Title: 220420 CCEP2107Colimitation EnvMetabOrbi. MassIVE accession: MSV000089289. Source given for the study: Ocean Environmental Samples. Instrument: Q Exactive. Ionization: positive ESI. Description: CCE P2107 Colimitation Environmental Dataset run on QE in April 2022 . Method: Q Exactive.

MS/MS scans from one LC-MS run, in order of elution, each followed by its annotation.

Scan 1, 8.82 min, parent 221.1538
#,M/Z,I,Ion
1,105.0699,54,C8H9+
2,119.0856,74,C9H11+
3,121.1012,557,C9H13+
4,123.0805,339,C8H11O+
5,131.0856,44,C10H11+
6,145.1013,72,C11H13+
7,147.1169,1000,C11H15+
8,163.1119,599,C11H15O+
9,165.0912,429,C10H13O2+
10,171.1169,46,C13H15+
11,174.1041,48,
12,189.1275,733,C13H17O+
13,221.1538,745,precursor
Result: The ion is C14H21O2+.

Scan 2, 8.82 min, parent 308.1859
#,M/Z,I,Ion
1,83.0857,78,C6H11+
2,97.1013,392,C7H13+
3,99.0806,81,C6H11O+
4,103.0391,62,C4H7O3+
5,107.0856,64,C8H11+
6,117.0547,130,C5H9O3+
7,125.0962,696,C8H13O+
8,135.0653,99,C5H11O4+
9,157.1225,1000,C9H17O2+
10,161.0598,69,C10H9O2+
11,193.0861,246,C11H13O3+
12,273.1489,46,C17H21O3+
13,291.1593,276,C17H23O4+
Result: Ion C17H26NO4+, likely [M+NH4]+ of C17H22O4; structure open.

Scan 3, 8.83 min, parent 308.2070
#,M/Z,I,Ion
1,83.0858,80,C6H11+
2,97.1013,399,C7H13+
3,99.0806,71,C6H11O+
4,103.0391,67,C4H7O3+
5,107.0857,59,C8H11+
6,117.0548,122,C5H9O3+
7,125.0962,677,C8H13O+
8,135.0653,104,C5H11O4+
9,157.1226,1000,C9H17O2+
10,161.0599,70,C10H9O2+
11,193.0861,216,
12,273.1488,55,
13,291.1594,269,
Result: Ion C14H30NO6+, likely [M+NH4]+ of C14H26O6; structure open.

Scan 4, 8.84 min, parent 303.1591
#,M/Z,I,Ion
1,93.0700,322,C7H9+
2,105.0700,379,C8H9+
3,107.0856,209,C8H11+
4,119.0856,282,C9H11+
5,131.0856,272,C10H11+
6,133.1013,397,
7,143.0857,645,C11H11+
8,145.1013,286,C11H13+
9,155.0856,219,C12H11+
10,157.1014,363,C12H13+
11,161.0961,176,C11H13O+
12,169.1013,242,C13H13+
13,171.0805,277,C12H11O+
14,183.1168,246,C14H15+
15,189.0913,206,C12H13O2+
16,195.1170,251,C15H15+
17,197.1326,691,C15H17+
18,211.1482,202,C16H19+
19,213.0681,254,
20,225.1276,270,C16H17O+
21,239.1432,318,C17H19O+
22,243.1380,360,C16H19O2+
23,257.1539,598,C17H21O2+
24,267.1382,201,C18H19O2+
25,285.1487,599,C18H21O3+
26,285.1848,192,
27,286.1373,267,
28,303.1592,1000,precursor
Result: The ion is C18H23O4+.

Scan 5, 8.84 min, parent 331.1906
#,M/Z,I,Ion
1,81.0701,180,C6H9+
2,93.0700,155,C7H9+
3,95.0856,152,C7H11+
4,107.0857,184,C8H11+
5,109.1013,421,C8H13+
6,111.1169,328,C8H15+
7,119.0857,197,C9H11+
8,133.1012,151,
9,145.1012,178,C11H13+
10,157.1011,196,C12H13+
11,159.0806,333,C11H11O+
12,169.1014,181,C13H13+
13,171.1171,158,C13H15+
14,173.0964,162,C12H13O+
15,183.1166,155,C14H15+
16,185.0961,233,C13H13O+
17,199.1121,158,C14H15O+
18,211.1123,168,C15H15O+
19,225.1278,150,C16H17O+
20,225.1636,179,C17H21+
21,229.1221,155,C15H17O2+
22,267.1746,169,C19H23O+
23,269.1902,176,C19H25O+
24,271.1696,184,C18H23O2+
25,285.1850,177,C19H25O2+
26,295.1693,154,C20H23O2+
27,313.1799,495,C20H25O3+
28,331.1905,1000,precursor
Result: The ion is C20H27O4+.

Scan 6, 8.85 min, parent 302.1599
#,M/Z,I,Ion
1,99.0806,104,C6H11O+
2,107.0856,62,C8H11+
3,119.0858,78,C9H11+
4,121.1016,95,C9H13+
5,127.0755,181,C7H11O2+
6,129.0548,192,C6H9O3+
7,133.1016,88,
8,139.0755,65,C8H11O2+
9,141.0548,163,C7H9O3+
10,153.1275,77,C10H17O+
11,161.0966,78,C11H13O+
12,165.0913,95,C10H13O2+
13,169.0497,54,C8H9O4+
14,175.1121,101,C12H15O+
15,179.1069,164,C11H15O2+
16,181.1224,174,C11H17O2+
17,187.0607,85,C8H11O5+
18,193.1227,131,C12H17O2+
19,197.1173,93,C11H17O3+
20,203.1070,110,C13H15O2+
21,207.1376,68,C13H19O2+
22,221.1171,131,C13H17O3+
23,225.1116,99,C12H17O4+
24,225.1478,84,
25,235.1337,94,
26,253.1438,120,
27,267.1209,129,
28,285.1335,1000,C14H21O6+
Result: Ion C14H24NO6+, likely [M+NH4]+ of C14H20O6; structure open.

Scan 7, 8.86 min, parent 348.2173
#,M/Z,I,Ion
1,81.0701,135,C6H9+
2,85.0649,189,C5H9O+
3,93.0700,137,C7H9+
4,95.0856,148,C7H11+
5,105.0701,88,C8H9+
6,107.0857,105,C8H11+
7,109.1013,178,C8H13+
8,111.1169,140,C8H15+
9,119.0859,120,C9H11+
10,121.1013,112,C9H13+
11,133.1013,99,
12,145.1012,120,C11H13+
13,157.1013,119,C12H13+
14,159.0807,155,C11H11O+
15,171.1169,100,C13H15+
16,203.0701,99,C12H11O3+
17,264.1597,211,C15H22NO3+
18,269.1905,91,C19H25O+
19,277.2161,122,C18H29O2+
20,285.1490,107,C18H21O3+
21,285.1852,184,C19H25O2+
22,295.1735,87,
23,295.2270,294,
24,303.1602,154,C18H23O4+
25,313.1792,379,
26,331.1541,170,
27,331.1902,1000,C20H27O4+
28,348.2178,220,precursor
Result: The ion is C20H30NO4+.

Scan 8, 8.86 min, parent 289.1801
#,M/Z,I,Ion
1,107.0857,101,C8H11+
2,109.0649,102,C7H9O+
3,111.0441,86,C6H7O2+
4,119.0855,104,C9H11+
5,121.1012,139,C9H13+
6,133.1013,99,
7,145.1014,113,C11H13+
8,147.1170,98,C11H15+
9,149.0599,677,C9H9O2+
10,149.0961,154,C10H13O+
11,151.0756,103,C9H11O2+
12,159.1169,92,C12H15+
13,161.1327,148,C12H17+
14,171.1170,172,C13H15+
15,173.0963,102,C12H13O+
16,177.0912,108,C11H13O2+
17,187.1122,129,C13H15O+
18,189.1276,287,C13H17O+
19,191.1068,234,C12H15O2+
20,207.1382,330,C13H19O2+
21,213.1278,105,C15H17O+
22,215.1070,130,C14H15O2+
23,229.1230,128,C15H17O2+
24,229.1590,143,C16H21O+
25,239.1640,120,C14H23O3+
26,257.1168,91,
27,271.1692,583,C18H23O2+
28,289.1797,1000,precursor
Result: The ion is C18H25O3+.

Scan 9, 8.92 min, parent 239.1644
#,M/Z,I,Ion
1,85.0650,262,C5H9O+
2,93.0701,28,C7H9+
3,95.0857,33,C7H11+
4,105.0701,33,C8H9+
5,107.0858,32,C8H11+
6,109.0650,188,C7H9O+
7,109.1013,50,C8H13+
8,119.0857,55,C9H11+
9,123.0805,31,C8H11O+
10,133.0649,32,
11,133.1014,48,
12,137.0963,399,C9H13O+
13,147.0806,66,
14,147.1169,23,C11H15+
15,151.0756,136,C9H11O2+
16,155.1065,35,C9H15O2+
17,161.0964,34,C11H13O+
18,161.1328,34,C12H17+
19,165.0911,48,C10H13O2+
20,165.1277,29,C11H17O+
21,179.1069,211,C11H15O2+
22,179.1426,27,C12H19O+
23,193.1225,356,C12H17O2+
24,193.1584,39,C13H21O+
25,207.1019,91,
26,207.1383,50,C13H19O2+
27,221.1539,397,C14H21O2+
28,239.1644,1000,precursor
Result: The ion is C14H23O3+.

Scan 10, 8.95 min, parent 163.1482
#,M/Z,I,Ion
1,79.0545,178,C6H7+
2,81.0701,302,C6H9+
3,83.0858,59,C6H11+
4,91.0544,56,C7H7+
5,93.0700,332,C7H9+
6,95.0856,302,C7H11+
7,105.0701,34,C8H9+
8,107.0856,535,C8H11+
9,117.0696,28,
10,121.1013,500,C9H13+
11,135.0805,73,
12,135.1170,132,C10H15+
13,145.1011,40,
14,163.1483,1000,precursor
Result: The ion is C12H19+. May be an in-source fragment.

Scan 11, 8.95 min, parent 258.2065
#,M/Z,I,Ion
1,81.0701,92,C6H9+
2,83.0857,65,C6H11+
3,95.0856,81,C7H11+
4,97.1012,47,C7H13+
5,107.0855,78,C8H11+
6,121.1012,63,C9H13+
7,163.1482,215,C12H19+
8,173.1326,86,C13H17+
9,180.1747,250,C12H22N+
10,181.1587,104,C12H21O+
11,208.1697,153,C13H22NO+
12,226.1802,1000,C13H24NO2+
Result: The ion is C14H28NO3+. Likely class: Fatty Acyls.

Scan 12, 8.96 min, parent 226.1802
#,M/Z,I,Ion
1,79.0545,60,C6H7+
2,81.0701,249,C6H9+
3,83.0857,214,C6H11+
4,93.0700,116,C7H9+
5,95.0856,227,C7H11+
6,97.0649,58,C6H9O+
7,97.1013,153,C7H13+
8,100.0758,57,C5H10NO+
9,107.0856,185,C8H11+
10,109.1013,53,C8H13+
11,110.0965,57,C7H12N+
12,111.0806,68,C7H11O+
13,114.0914,55,C6H12NO+
14,121.1013,174,C9H13+
15,124.1122,78,C8H14N+
16,125.0962,36,C8H13O+
17,131.0856,55,C10H11+
18,135.1168,51,C10H15+
19,138.1278,62,C9H16N+
20,163.1483,333,C12H19+
21,173.1326,96,C13H17+
22,180.1748,801,C12H22N+
23,181.1588,114,C12H21O+
24,190.1591,47,C13H20N+
25,198.1853,93,
26,208.1697,215,C13H22NO+
27,226.1803,1000,precursor
Result: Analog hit: Brassylic acid | O=C(O)CCCCCCCCCCCC(=O)O | [M+H-H2O]+ | delta -0.9840 | +HN -O. That gives C13H24NO2+. Likely change: O replaced by NH (such as acid to amide). The formula is firmer than the structure. Co-elutes with 11, which gives this ion as a fragment: possibly formed in the source.

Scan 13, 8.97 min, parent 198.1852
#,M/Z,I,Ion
1,79.0545,48,C6H7+
2,81.0701,295,C6H9+
3,83.0858,596,C6H11+
4,86.0602,103,C4H8NO+
5,93.0700,137,C7H9+
6,95.0856,215,C7H11+
7,97.0649,207,C6H9O+
8,97.1013,464,C7H13+
9,100.0757,203,C5H10NO+
10,107.0856,324,C8H11+
11,109.1013,123,C8H13+
12,111.0805,184,C7H11O+
13,114.0915,206,C6H12NO+
14,121.1012,247,C9H13+
15,123.1169,94,C9H15+
16,125.0961,153,C8H13O+
17,128.1072,136,C7H14NO+
18,135.1169,121,C10H15+
19,139.1120,49,C9H15O+
20,139.1487,58,C10H19+
21,142.1226,46,C8H16NO+
22,156.1746,89,
23,163.1483,1000,C12H19+
24,181.1588,551,C12H21O+
25,198.1854,904,precursor
Result: Level 3: related to the [M+H-H2O]+ ion of 3-hydroxylauric acid, CCCCCCCCCC(O)CC(=O)O, with +HN -O (-0.9840 Da). Ion formula C12H24NO+. Suggests O replaced by NH (such as acid to amide).

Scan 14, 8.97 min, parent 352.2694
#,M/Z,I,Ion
1,81.0701,66,C6H9+
2,89.0598,160,C4H9O2+
3,93.0700,64,C7H9+
4,95.0856,81,C7H11+
5,97.0649,91,C6H9O+
6,107.0856,82,C8H11+
7,109.1013,40,C8H13+
8,133.0860,61,
9,135.1169,425,C10H15+
10,151.0967,267,C6H15O4+
11,153.1276,810,C10H17O+
12,185.1538,1000,C11H21O2+
13,197.1538,46,
14,317.1750,55,
15,335.1857,56,
Result: The ion is C17H38NO6+. Likely class: Fatty Acyls.

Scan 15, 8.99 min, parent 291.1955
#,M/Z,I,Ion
1,95.0856,60,C7H11+
2,107.0856,86,C8H11+
3,119.0856,74,C9H11+
4,133.1012,110,
5,145.1014,54,C11H13+
6,149.0962,68,C10H13O+
7,157.1013,57,C12H13+
8,161.0962,58,C11H13O+
9,171.1168,112,C13H15+
10,173.1326,53,C13H17+
11,175.1118,155,C12H15O+
12,185.1326,55,C14H17+
13,189.1275,58,C13H17O+
14,199.1116,62,
15,203.1431,112,C14H19O+
16,211.1483,75,C16H19+
17,213.1280,67,C15H17O+
18,213.1638,113,C16H21+
19,215.1432,65,C15H19O+
20,217.1223,59,C14H17O2+
21,227.1794,51,C17H23+
22,229.1590,139,C16H21O+
23,231.1381,234,C15H19O2+
24,231.1746,297,C16H23O+
25,255.1746,157,C18H23O+
26,259.1329,170,
27,273.1851,1000,C18H25O2+
28,291.1957,418,precursor
Result: The ion is C18H27O3+. May be an in-source fragment.

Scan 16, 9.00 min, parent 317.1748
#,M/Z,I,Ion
1,81.0701,59,C6H9+
2,90.0551,77,
3,93.0699,50,C7H9+
4,95.0856,47,C7H11+
5,105.0700,49,C8H9+
6,107.0857,57,C8H11+
7,109.0649,60,C7H9O+
8,119.0857,64,C9H11+
9,133.1013,82,
10,137.0598,112,C8H9O2+
11,145.1012,67,C11H13+
12,157.1012,48,C12H13+
13,159.1168,78,C12H15+
14,161.0963,71,C11H13O+
15,171.1168,55,C13H15+
16,197.1326,59,C15H17+
17,201.0909,48,C13H13O2+
18,211.1484,58,C16H19+
19,215.1072,59,C14H15O2+
20,219.1127,51,
21,239.1434,57,C17H19O+
22,243.1019,55,C15H15O3+
23,257.1539,111,C17H21O2+
24,261.1123,47,C15H17O4+
25,271.1693,94,C18H23O2+
26,285.1489,70,C18H21O3+
27,299.1641,160,C19H23O3+
28,317.1748,1000,precursor
Result: The ion is C19H25O4+.

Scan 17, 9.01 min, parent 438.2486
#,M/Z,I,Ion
1,81.0702,326,C6H9+
2,93.0702,377,C7H9+
3,95.0857,344,C7H11+
4,107.0856,362,C8H11+
5,109.0649,396,C7H9O+
6,109.1013,317,C8H13+
7,119.0858,395,C9H11+
8,133.1012,337,
9,137.0961,384,C9H13O+
10,157.1014,383,C12H13+
11,161.0963,430,C11H13O+
12,168.0786,432,C9H12O3+•
13,173.0965,316,C12H13O+
14,175.1120,313,C12H15O+
15,179.1067,379,C11H15O2+
16,311.1642,412,C20H23O3+
17,325.1800,341,C21H25O3+
18,329.1749,339,C20H25O4+
19,339.1591,396,C21H23O4+
20,343.1910,442,C21H27O4+
21,357.2059,326,C22H29O4+
22,359.2218,610,C22H31O4+
23,371.1858,549,C22H27O5+
24,375.2207,352,
25,385.2020,534,C23H29O5+
26,389.1978,872,
27,403.2116,1000,C23H31O6+
28,421.2286,444,
Result: Ion C23H36NO7+, likely [M+NH4]+ of C23H32O7; structure open.

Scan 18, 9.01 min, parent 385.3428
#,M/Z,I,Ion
1,116.0707,741,C5H10NO2+
2,214.1804,1000,C12H24NO2+
3,325.3216,66,C20H41N2O+
4,385.3431,417,precursor
Result: Ion C22H45N2O3+, likely [M+H]+ of C22H44N2O3; structure open. Likely class: Organonitrogen compounds.

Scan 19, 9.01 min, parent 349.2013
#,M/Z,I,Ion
1,79.0545,446,C6H7+
2,91.0543,380,C7H7+
3,93.0700,467,C7H9+
4,95.0856,428,C7H11+
5,105.0700,471,C8H9+
6,107.0856,959,C8H11+
7,109.0649,389,C7H9O+
8,109.1013,543,C8H13+
9,119.0857,551,C9H11+
10,121.1014,524,C9H13+
11,123.0805,453,C8H11O+
12,131.0855,531,C10H11+
13,133.1013,531,
14,145.1013,477,C11H13+
15,149.0963,583,C10H13O+
16,151.0754,387,C9H11O2+
17,157.1013,437,C12H13+
18,161.0962,480,C11H13O+
19,169.0860,508,C9H13O3+
20,175.1116,400,C12H15O+
21,177.0911,487,C11H13O2+
22,195.1017,490,C11H15O3+
23,271.1695,525,C18H23O2+
24,299.1641,392,C19H23O3+
25,317.1750,446,C19H25O4+
26,331.1906,722,C20H27O4+
27,332.1944,382,
28,349.2017,1000,precursor
Result: The ion is C20H29O5+.

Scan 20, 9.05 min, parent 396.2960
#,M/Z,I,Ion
1,81.0702,145,C6H9+
2,89.0599,209,C4H9O2+
3,93.0700,192,C7H9+
4,95.0856,175,C7H11+
5,97.0650,154,C6H9O+
6,105.0701,125,C8H9+
7,107.0856,212,C8H11+
8,109.1014,132,C8H13+
9,119.0858,158,C9H11+
10,125.0961,133,C8H13O+
11,135.1169,434,C10H15+
12,153.1276,767,C10H17O+
13,157.1224,137,C9H17O2+
14,185.1538,1000,C11H21O2+
15,195.1228,328,C8H19O5+
16,283.1694,154,
17,301.1800,185,
18,315.1958,136,
19,319.1543,126,
20,329.1750,252,
21,333.2062,133,
22,343.1907,138,
23,347.1483,139,
24,347.1856,247,
25,361.2014,316,
26,378.3015,129,
27,379.1677,126,
28,379.2171,218,
Result: Ion C19H42NO7+, likely [M+NH4]+ of C19H38O7; structure open.

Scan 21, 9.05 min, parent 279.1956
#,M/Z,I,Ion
1,107.0856,58,C8H11+
2,119.0857,47,C9H11+
3,131.0856,54,C10H11+
4,145.1013,238,C11H13+
5,151.1119,49,C10H15O+
6,159.1170,236,C12H15+
7,163.1119,56,C11H15O+
8,173.1328,59,C13H17+
9,191.1068,145,C12H15O2+
10,201.1276,56,
11,201.1639,230,C15H21+
12,205.1227,113,C13H17O2+
13,205.1589,151,C14H21O+
14,219.1385,67,C14H19O2+
15,219.1743,66,C15H23O+
16,247.1337,49,
17,247.1696,1000,C16H23O2+
18,261.1489,132,
19,279.1956,112,precursor
Result: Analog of Methyl jasmonate (CCC=CCC1C(=O)CCC1CC(=O)OC); mass difference +54.0470, +C4H6. Formula C17H26O3, [M+H]+. The link is tentative.

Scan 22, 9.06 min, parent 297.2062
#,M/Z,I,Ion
1,145.1013,196,C11H13+
2,159.1170,178,C12H15+
3,191.1068,123,
4,201.1639,206,C15H21+
5,205.1227,77,
6,205.1588,167,C14H21O+
7,219.1746,134,C15H23O+
8,247.1695,1000,C16H23O2+
9,279.1968,176,C17H27O3+
Result: The ion is C17H29O4+.
